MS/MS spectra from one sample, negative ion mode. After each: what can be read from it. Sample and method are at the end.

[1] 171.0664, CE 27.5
[59.0138,102] = C2H3O2- | [61.9883,106] | [73.0294,112] = C3H5O2- |
[85.0292,38] | [89.0244,382] = C3H5O3- | [99.0086,36] |
[109.0659,126] = C7H9O- | [125.0970,35] | [127.0764,1000] = C7H11O2- |
[127.1126,55] | [134.8655,148] | [136.8627,129] |
[153.0919,35] | [171.0663,330] = C8H11O4- precursor
The ion is C8H11O4-.

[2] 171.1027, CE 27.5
[55.0188,20] | [57.0345,65] = C3H5O- | [71.0501,239] = C4H7O- |
[83.0503,77] = C5H7O- | [97.0655,28] | [99.0815,1000] = C6H11O- |
[100.0847,36] | [125.0971,344] = C8H13O- | [127.1127,761] = C8H15O- |
[153.0922,100] = C9H13O2- | [171.1027,586] = C9H15O3- precursor
The ion is C9H15O3-.

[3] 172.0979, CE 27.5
[85.0295,70] | [111.0088,69] | [111.0814,30] = C7H11O- |
[128.1079,67] = C7H14NO- | [130.0873,1000] = C6H12NO2- | [131.0905,40] |
[172.0974,189] = C8H14NO3- precursor
Putatively N-acetyl-l-leucine (C8H15NO3, [M-H]-): CC(=O)NC(CC(C)C)C(=O)O Ambiguous: N-Acetyl-D-allo-isoleucine (CCC(C)C(N=C(C)O)C(=O)O) fits too.

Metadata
Source given for the study: Zea mays
MS platform: Q Exactive
Study: Reference metabolome of Zea mays, several tissues, redundant spectra removed
